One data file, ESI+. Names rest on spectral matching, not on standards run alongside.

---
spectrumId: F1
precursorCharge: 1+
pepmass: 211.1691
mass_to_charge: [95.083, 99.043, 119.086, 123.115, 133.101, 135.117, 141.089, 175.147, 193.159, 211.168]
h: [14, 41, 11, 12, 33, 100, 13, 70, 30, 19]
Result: Likely formula C13H22O2 ([M+H]+, ion C13H23O2+). Retention 250 s.
Fragment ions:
99.043 C5H7O2+
133.101 C10H13+ (loss of C3H10O2)
135.117 C10H15+ (loss of C3H8O2)
175.147 C13H19+ (loss of 2 H2O)
193.159 C13H21O+ (loss of H2O)
211.168 C13H23O2+ precursor

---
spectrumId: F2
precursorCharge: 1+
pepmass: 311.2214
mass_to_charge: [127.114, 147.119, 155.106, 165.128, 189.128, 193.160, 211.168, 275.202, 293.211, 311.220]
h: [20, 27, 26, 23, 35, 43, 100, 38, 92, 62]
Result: Composition C18H31O4+; not identified further. Retention 242 s.
Fragment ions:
155.106 C9H15O2+
165.128 C11H17O+
193.160 C13H21O+
211.168 C13H23O2+
275.202 C18H27O2+ (loss of 2 H2O)
293.211 C18H29O3+ (loss of H2O)
311.220 C18H31O4+ precursor

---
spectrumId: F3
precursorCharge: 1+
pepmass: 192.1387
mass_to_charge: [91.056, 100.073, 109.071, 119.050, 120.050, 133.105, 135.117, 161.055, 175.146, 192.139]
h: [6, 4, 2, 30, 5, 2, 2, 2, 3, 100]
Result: Composition C12H18NO+; not identified further. Likely class: Benzene and substituted derivatives. Retention 267 s.
Fragment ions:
119.050 C8H7O+ (loss of C4H11N)
135.117 C10H15+ (loss of C2H3NO)
192.139 C12H18NO+ precursor

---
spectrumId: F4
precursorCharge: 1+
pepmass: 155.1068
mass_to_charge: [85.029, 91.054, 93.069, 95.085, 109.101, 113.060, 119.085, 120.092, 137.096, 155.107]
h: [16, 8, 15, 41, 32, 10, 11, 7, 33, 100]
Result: Composition C9H15O2+; not identified further. Likely class: Lactones. Retention 226 s.
Fragment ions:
85.029 C4H5O2+ (loss of C5H10)
91.054 C7H7+ (loss of C2H8O2)
93.069 C7H9+ (loss of C2H6O2)
95.085 C7H11+ (loss of C2H4O2)
109.101 C8H13+ (loss of CH2O2)
113.060 C6H9O2+ (loss of C3H6)
119.085 C9H11+ (loss of 2 H2O)
120.092 C9H12+•
137.096 C9H13O+ (loss of H2O)
155.107 C9H15O2+ precursor

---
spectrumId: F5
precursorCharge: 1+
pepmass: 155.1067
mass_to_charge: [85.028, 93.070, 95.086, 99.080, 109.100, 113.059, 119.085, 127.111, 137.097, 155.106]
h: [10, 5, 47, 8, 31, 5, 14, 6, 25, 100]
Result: Composition C9H15O2+; not identified further. Retention 229 s.
Fragment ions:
85.028 C4H5O2+ (loss of C5H10)
93.070 C7H9+ (loss of C2H6O2)
95.086 C7H11+ (loss of C2H4O2)
99.080 C6H11O+ (loss of C3H4O)
109.100 C8H13+ (loss of CH2O2)
113.059 C6H9O2+ (loss of C3H6)
119.085 C9H11+ (loss of 2 H2O)
127.111 C8H15O+ (loss of CO)
137.097 C9H13O+ (loss of H2O)
155.106 C9H15O2+ precursor

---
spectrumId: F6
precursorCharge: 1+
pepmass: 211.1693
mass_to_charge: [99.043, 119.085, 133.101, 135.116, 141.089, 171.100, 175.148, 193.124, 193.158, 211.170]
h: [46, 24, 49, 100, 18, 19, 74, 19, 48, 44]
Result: Composition C13H23O2+; not identified further. Retention 251 s.
Fragment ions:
99.043 C5H7O2+
133.101 C10H13+ (loss of C3H10O2)
135.116 C10H15+ (loss of C3H8O2)
175.148 C13H19+ (loss of 2 H2O)
193.158 C13H21O+ (loss of H2O)
211.170 C13H23O2+ precursor

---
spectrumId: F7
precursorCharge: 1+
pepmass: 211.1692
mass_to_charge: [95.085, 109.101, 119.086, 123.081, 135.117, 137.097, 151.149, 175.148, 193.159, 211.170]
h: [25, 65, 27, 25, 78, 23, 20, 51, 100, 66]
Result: Composition C13H23O2+; not identified further. Retention 234 s.
Fragment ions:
95.085 C7H11+
109.101 C8H13+
123.081 C8H11O+ (loss of C5H12O)
135.117 C10H15+ (loss of C3H8O2)
137.097 C9H13O+ (loss of C4H10O)
151.149 C11H19+ (loss of C2H4O2)
175.148 C13H19+ (loss of 2 H2O)
193.159 C13H21O+ (loss of H2O)
211.170 C13H23O2+ precursor

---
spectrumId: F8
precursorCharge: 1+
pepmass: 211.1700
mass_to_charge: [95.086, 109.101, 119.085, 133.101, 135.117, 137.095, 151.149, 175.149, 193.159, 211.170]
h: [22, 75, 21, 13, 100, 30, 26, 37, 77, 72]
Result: Composition C13H23O2+; not identified further. Retention 233 s.
Fragment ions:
95.086 C7H11+
109.101 C8H13+
133.101 C10H13+ (loss of C3H10O2)
135.117 C10H15+ (loss of C3H8O2)
151.149 C11H19+ (loss of C2H4O2)
175.149 C13H19+ (loss of 2 H2O)
193.159 C13H21O+ (loss of H2O)
211.170 C13H23O2+ precursor

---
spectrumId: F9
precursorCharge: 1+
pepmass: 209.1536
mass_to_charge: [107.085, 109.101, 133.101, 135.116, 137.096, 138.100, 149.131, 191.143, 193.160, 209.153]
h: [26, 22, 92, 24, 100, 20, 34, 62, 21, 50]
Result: Composition C13H21O2+; not identified further. Retention 230 s.
Fragment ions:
107.085 C8H11+
109.101 C8H13+
133.101 C10H13+ (loss of C3H8O2)
135.116 C10H15+ (loss of C3H6O2)
137.096 C9H13O+ (loss of C4H8O)
191.143 C13H19O+ (loss of H2O)
209.153 C13H21O2+ precursor

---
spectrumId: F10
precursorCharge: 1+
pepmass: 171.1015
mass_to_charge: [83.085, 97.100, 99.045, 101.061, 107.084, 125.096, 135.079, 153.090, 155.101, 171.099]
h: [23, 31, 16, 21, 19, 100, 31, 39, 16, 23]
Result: Composition C9H15O3+; not identified further. Retention 202 s.
Fragment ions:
83.085 C6H11+ (loss of C3H4O3)
99.045 C5H7O2+ (loss of C4H8O)
101.061 C5H9O2+ (loss of C4H6O)
125.096 C8H13O+ (loss of CH2O2)
153.090 C9H13O2+ (loss of H2O)
Chance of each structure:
Azelaic acid, O=C(O)CCCCCCCC(=O)O as [M+H-H2O]+ 6%
5-ethylidene-4-(2-hydroxyethyl)oxan-2-one, CC=C1COC(=O)CC1CCO as [M+H]+ 4%
3-butylidene-4-hydroxy-5-methyloxolan-2-one, CCCC=C1C(=O)OC(C)C1O as [M+H]+ 3%
not listed 87%

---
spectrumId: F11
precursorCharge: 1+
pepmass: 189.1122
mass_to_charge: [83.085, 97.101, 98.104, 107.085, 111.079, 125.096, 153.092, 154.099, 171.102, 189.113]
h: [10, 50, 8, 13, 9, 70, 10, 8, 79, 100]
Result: Tentative: Azelaic acid (C9H16O4, [M+H]+), O=C(O)CCCCCCCC(=O)O, or a close isomer. (Lipids and lipid-like molecules > Fatty Acyls). Retention 205 s.
Fragment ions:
83.085 C6H11+
97.101 C7H13+ (loss of C2H4O4)
107.085 C8H11+ (loss of CH6O4)
125.096 C8H13O+ (loss of CH2O2 + H2O)
171.102 C9H15O3+ (loss of H2O)
189.113 C9H17O4+ precursor

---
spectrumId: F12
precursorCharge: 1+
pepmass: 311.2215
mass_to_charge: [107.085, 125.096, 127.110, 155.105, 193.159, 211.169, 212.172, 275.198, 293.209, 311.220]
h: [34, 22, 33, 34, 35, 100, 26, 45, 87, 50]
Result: Composition C18H31O4+; not identified further. Retention 244 s.
Fragment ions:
107.085 C8H11+
125.096 C8H13O+
193.159 C13H21O+
211.169 C13H23O2+
293.209 C18H29O3+ (loss of H2O)
311.220 C18H31O4+ precursor

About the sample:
Listed for the study as a whole: Homo sapiens, environmental samples
Mass spectrometer: maXis
Preparation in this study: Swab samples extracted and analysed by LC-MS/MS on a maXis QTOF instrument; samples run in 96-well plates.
Sample: material: house floor surface
Data set: Amazon skin and environmental samples
Keywords: Amazon, skin, environment
